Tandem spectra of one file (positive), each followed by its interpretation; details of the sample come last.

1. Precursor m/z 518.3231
**DOMINANT** 184.072 [C5H15NO4P+]
**MINOR** 518.323 [C26H49NO7P+ precursor] 104.106 [C5H14NO+] 125.000 [C2H6O4P+] 264.274
**TRACE** 166.063 185.075 500.310 186.077 105.107 107.086 258.110 45.913 312.260 166.088 146.097 147.987 199.043 134.977 274.827 196.089 248.899 373.909 395.479 399.267 98.981 269.035 323.237 414.155 202.016 135.101 229.125 262.912 367.865 102.092 207.032
ID: Fragments are those of a lysophosphatidylcholine. Mass fits LPC 18:3, C26H48NO7P, as [M+H]+. The chain is known only by its carbons and double bonds. Observed at 487 s.

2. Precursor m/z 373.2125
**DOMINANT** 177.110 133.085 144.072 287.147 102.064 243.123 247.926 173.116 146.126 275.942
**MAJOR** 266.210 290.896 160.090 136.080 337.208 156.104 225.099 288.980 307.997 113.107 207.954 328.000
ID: No confident match or formula. Observed at 257 s.

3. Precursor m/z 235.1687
**DOMINANT** 179.107 [C11H15O2+]
**MAJOR** 235.168 [C15H23O2+ precursor] 180.110
**MINOR** 123.043 [C7H7O2+] 219.136 [C14H19O2+] 107.050 [C7H7O+] 191.108 163.081 181.120 123.072 135.046 205.114 142.072 178.947 105.072 163.145 188.141 135.078 136.053 205.034 135.969 91.052 173.035 101.963 151.920 164.076 159.089 141.971 131.959 131.086 [C10H11+] 183.914 198.938 156.887 204.110 168.925 220.137
ID: Likely formula C15H22O2 ([M+H]+, ion C15H23O2+). Confidence 0.90. Observed at 530 s.

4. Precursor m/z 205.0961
**DOMINANT** 118.065 [C8H8N+ (piece *c1c[nH]c2ccccc12)] 146.059 [C9H8NO+]
**MAJOR** 143.072 144.080 [C10H10N+] 142.065 [C10H8N+] 115.054 [C9H7+] 159.091 [C10H11N2+ tryptophan immonium] 130.065 [C9H8N+ indolylmethyl (quinolinium)] 147.063 132.081 [C9H10N+ (piece *Cc1c[nH]c2ccccc12)] 170.059 [C11H8NO+] 117.059
**MINOR** 188.070 [C11H10NO2+] 91.055 [C7H7+] 119.067 116.056 131.069 105.071 160.097 127.054 [C10H7+] 128.053 145.082 171.060 155.059
**TRACE** 160.074 141.053 104.858 163.945 73.932 156.059 153.962 85.089 93.006 89.041 98.929 88.887
ID: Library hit: Tryptophan; C11H12N2O2; [M+H]+; OC(=O)C(N)Cc1c[nH]c2ccccc12. Observed at 57 s.

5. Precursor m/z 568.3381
**DOMINANT** 184.072 [C5H15NO4P+]
**MINOR** 104.107 [C5H14NO+] 568.338 [C30H51NO7P+ precursor] 550.326 [C30H49NO6P+] 124.999 [C2H6O4P+] 185.080 [C9H13O4+] 385.269
**TRACE** 166.062 94.052 214.986 449.903 209.014 219.077 139.039 105.070 174.973 344.120 325.869 151.091 326.070 184.030 217.017 222.109 310.066 374.413 550.417 565.460 248.032 376.918 551.336 177.115 186.079 218.087 314.274 438.237 155.013
ID: Fragments are those of a lysophosphatidylcholine. Mass fits LPC 22:6, C30H50NO7P, as [M+H]+. The chain is known only by its carbons and double bonds. Observed at 516 s.

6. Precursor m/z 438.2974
**DOMINANT** 266.284 [C18H36N+]
**MAJOR** 284.294 [C18H38NO+] 267.286
**MINOR** 438.296 [C21H45NO6P+ precursor] 364.259 [C18H39NO4P+] 155.009 [C3H8O5P+] 285.297 420.285 [C21H43NO5P+]
**TRACE** 98.984 [H4O4P+] 142.025 [C2H9NO4P+] 365.261 268.292
ID: Lipid LPE O-16:1 (C21H44NO6P, [M+H]+), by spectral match. The chain is known only by its carbons and double bonds. Observed at 533 s.

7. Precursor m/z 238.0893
**DOMINANT** 134.096 [C9H12N+] 145.088
**MAJOR** 107.085 [C8H11+] 158.096 [C11H12N+] 149.042 [C9H9S+] 146.095 [C10H12N+] 192.082 [C11H14NS+] 238.089 [C12H16NO2S+ precursor] 151.057 [C9H11S+]
**MINOR** 119.085 [C9H11+] 144.081 [C10H10N+] 135.099 130.064 [C9H8N+] 175.056 [C11H11S+] 105.071 [C8H9+] 159.101 91.054 [C7H7+] 131.073 150.045
**TRACE** 193.087 160.109 106.073 108.089 165.071 147.098 152.059 132.010 115.053 133.100 177.053 117.072 163.057 166.068 92.059 120.088 157.085
ID: Likely formula C12H15NO2S ([M+H]+, ion C12H16NO2S+). Confidence 0.98. Observed at 249 s.
Chance of each structure for C12H15NO2S [M+H]+: 0.14 2-(3,4-dimethylphenyl)-1,3-thiazolidine-4-carboxylic acid, Cc1ccc(C2NC(C(=O)O)CS2)cc1C; 0.14 2-(3,5-dimethylphenyl)-1,3-thiazolidine-4-carboxylic acid, Cc1cc(C)cc(C2NC(C(=O)O)CS2)c1; 0.72 none of these

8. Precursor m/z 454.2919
**DOMINANT** 313.273 [C19H37O3+]
**MAJOR** 314.276
**MINOR** 282.278 [C18H36NO+] 315.275
**TRACE** 239.237 155.010 173.021 198.054 283.282 216.063 257.244 98.985 95.085 124.017 393.237
ID: LPE 16:0, C21H44NO7P, [M+H]+; lysophosphatidylethanolamine by its class-specific fragments. The spectrum gives chain length, not branching or attachment site. Observed at 519 s.

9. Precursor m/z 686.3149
**DOMINANT** 398.238 686.314 [C29H48N7O10S+ precursor]
**MAJOR** 244.165 [C11H22N3O3+] 301.186 [C13H25N4O4+] 399.239
**MINOR** 155.082 [C7H11N2O2+] 226.153 [C11H20N3O2+] 129.100 622.028 353.179 540.005 147.112 [C6H15N2O2+] 513.272 172.108 [C7H14N3O2+] 602.018 386.135 127.087 [C6H11N2O+] 245.165 [C15H21N2O+] 302.188
**TRACE** 252.135 400.245 283.184 622.140 289.085 380.224 146.061 623.027 443.162 425.141 395.985 450.242 270.140 374.413 684.025 252.097 340.138
ID: Likely formula C29H47N7O10S ([M+H]+, ion C29H48N7O10S+). Confidence 0.91. Observed at 140 s.
Chance of each structure for C29H47N7O10S [M+H]+: 0.21 CSCCC(NC(C)=O)C(=O)NC(CC(=O)O)C(=O)N1CCCC1C(=O)NCC(=O)N1CCCC1C(=O)NC(CCCCN)C(=O)O (in silico); 0.79 none of these

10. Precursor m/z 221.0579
**DOMINANT** 185.081 [C10H9N4+] 186.088 108.067
**MAJOR** 107.060 [C6H7N2+] 169.063
**MINOR** 221.058 [C10H10ClN4+ precursor] 170.071 [C10H8N3+] 149.022 187.091 171.064 159.077 107.871 142.052 130.147 128.939 160.086 [C9H10N3+] 124.074 131.949 156.001 157.064 109.074 [C6H9N2+] 156.981 184.077 173.126 180.981 154.968 146.074 146.996 103.055 [C8H7+] 191.041
**TRACE** 169.044 219.105 119.071 188.926 141.908 168.054
ID: Likely formula C10H9ClN4 ([M+H]+, ion C10H10ClN4+). Confidence 0.91. Observed at 40 s.
Chance of each structure for C10H9ClN4 [M+H]+: 0.25 4-N-(6-chloropyridazin-3-yl)benzene-1,4-diamine, Nc1ccc(Nc2ccc(Cl)nn2)cc1; 0.04 4-N-(5-chloropyrimidin-2-yl)benzene-1,4-diamine, Nc1ccc(Nc2ncc(Cl)cn2)cc1; 0.03 Nc1ccc(Nc2nccc(Cl)n2)cc1 (in silico); 0.68 none of these

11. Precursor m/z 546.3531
**DOMINANT** 184.073 [C5H15NO4P+]
**MAJOR** 546.353 [C28H53NO7P+ precursor] 104.106 [C5H14NO+]
**MINOR** 124.999 [C2H6O4P+] 185.076 528.341 [C28H51NO6P+]
**TRACE** 146.981 105.111 258.109 339.288 163.014 166.064 363.287 207.997 186.077 183.798 337.267 337.206 529.353 109.104 105.068 486.260 256.037 192.060 120.966 473.195
ID: Likely formula C28H52NO7P ([M+H]+, ion C28H53NO7P+). Class: Glycerophospholipids. Confidence 0.99. Observed at 528 s.

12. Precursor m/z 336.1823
**DOMINANT** 247.098 [C14H16ClN2+]
**MAJOR** 249.096 158.154 [C9H20NO+] 179.037 [C9H8ClN2+]
**MINOR** 191.038 [C10H8ClN2+] 336.182 [C18H27ClN3O+ precursor] 248.100 102.091 [C5H12NO+] 181.035 193.033 165.032
**TRACE** 159.153 180.040 205.049 135.029 186.090 182.987 234.137 146.032 156.070 244.901 152.053 262.222 223.161 120.996 226.921 100.075 98.990 160.178 293.178 259.871 277.045 313.779 186.111 264.134 213.116
ID: Formula C18H26ClN3O, ion [M+H]+. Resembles Hydroxychloroquine (CCN(CCO)CCCC(C)Nc1ccnc2cc(Cl)ccc12) but not peak for peak; possibly an isomer. Observed at 58 s.

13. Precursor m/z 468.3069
**DOMINANT** 184.073 [C5H15NO4P+]
**MAJOR** 104.107 [C5H14NO+]
**MINOR** 468.307 [C22H47NO7P+ precursor] 124.999 [C2H6O4P+] 185.076 450.299 [C22H45NO6P+] 285.241 [C17H33O3+]
**TRACE** 258.107 105.112 451.302 166.064 199.031 391.226 186.076 183.997 229.217 142.024 212.206 450.227 185.134 185.919 171.978 249.907 109.106 138.009 290.009 176.898 305.952 383.721 342.066 385.755 114.124 152.065 240.095 181.025 184.797
ID: Lipid: LPC 14:0 (C22H46NO7P, [M+H]+). Observed at 477 s.

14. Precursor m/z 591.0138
**DOMINANT** 307.001
**MAJOR** 308.998 308.004
**MINOR** 110.071 [C5H8N3+]
**TRACE** 285.021 159.091 156.011 167.080 156.076 309.998 226.118 185.092 376.996 322.967 181.101 325.011 129.103 340.200 158.088 358.988 349.165 200.140 120.077 102.060 136.072 287.015 173.133 175.120 229.115 183.151 215.135 327.001 393.176 231.067 122.072 147.111
ID: Ion formula C20H18Cl2N8NaO4S2+; adduct and structure open. Confidence 0.97. Observed at 213 s.

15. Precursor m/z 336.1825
**DOMINANT** 247.099 [C14H16ClN2+]
**MAJOR** 158.153 [C9H20NO+] 179.036 [C9H8ClN2+] 249.096 191.037 [C10H8ClN2+]
**MINOR** 248.102 336.182 [C18H27ClN3O+ precursor] 102.091 [C5H12NO+] 181.033
**TRACE** 250.100 159.158 192.039 205.051 [C11H10ClN2+] 114.126 193.033 164.025 206.057 156.067 163.016 207.050 160.090 112.113 182.038 116.107 165.030 98.097 152.057 156.137
ID: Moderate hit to Hydroxychloroquine, CCN(CCO)CCCC(C)Nc1ccnc2cc(Cl)ccc12; C18H26ClN3O as [M+H]+. The formula is firmer than the structure. Observed at 82 s.

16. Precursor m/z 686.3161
**DOMINANT** 398.238 686.314 [C29H48N7O10S+ precursor]
**MAJOR** 244.164 [C11H22N3O3+] 301.185 [C13H25N4O4+] 399.241
**MINOR** 226.151 [C6H20N5O4+] 155.081 [C7H11N2O2+] 147.114 [C6H15N2O2+] 245.165 270.144 174.060 127.087 [C6H11N2O+] 283.175 302.190 380.225 129.102 [C6H13N2O+] 400.243
**TRACE** 622.025 147.064 115.090 623.025 152.055 146.061 175.063 270.107 301.233 185.089 213.085 289.081 582.017 513.264 252.134 386.140 443.149 514.260 571.253
ID: Likely formula C29H47N7O10S ([M+H]+, ion C29H48N7O10S+). Confidence 0.91. Observed at 141 s.
Chance of each structure for C29H47N7O10S [M+H]+: 0.21 CSCCC(NC(C)=O)C(=O)NC(CC(=O)O)C(=O)N1CCCC1C(=O)NCC(=O)N1CCCC1C(=O)NC(CCCCN)C(=O)O (in silico); 0.79 none of these

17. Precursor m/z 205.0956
**DOMINANT** 146.060 [C9H8NO+] 118.065 [C8H8N+] 143.072
**MAJOR** 142.065 [C10H8N+] 170.059 [C11H8NO+] 144.079 [C10H10N+] 132.080 [C9H10N+] 115.054 [C9H7+] 147.062 130.066 [C9H8N+] 119.069 159.092 [C10H11N2+] 117.057
**MINOR** 188.068 116.057 171.060 160.075 189.071 145.083 133.081 140.048 155.974 164.894 127.055 [C10H7+] 160.093 100.936 184.990 134.095 137.955 103.056 131.064 132.045 74.908 97.079 102.043 133.950
ID: C11H12N2O2, [M+H]+: Tryptophan or an isomer (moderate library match). NC(Cc1c[nH]c2ccccc12)C(=O)O. Observed at 46 s.

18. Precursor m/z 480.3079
**DOMINANT** 339.289 [C21H39O3+]
**MAJOR** 340.291 308.294 [C20H38NO+]
**MINOR** 155.010 [C3H8O5P+] 265.252 [C18H33O+] 184.072
**TRACE** 341.296 121.101 149.131 309.297 95.085 135.117 104.107 173.020 98.983 109.100 216.063 247.244 123.118 111.118 165.164 124.998 181.029 107.085 240.093 419.255 248.244 266.255 198.051 139.113
ID: Lipid: LPE 18:1 (C23H46NO7P, [M+H]+). The chain is known only by its carbons and double bonds. Observed at 534 s.

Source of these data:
Organism: Homo sapiens
MS platform: maXis
Material: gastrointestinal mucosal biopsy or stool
Method: aqueous extract, maXis
Study: Human dataset
Repository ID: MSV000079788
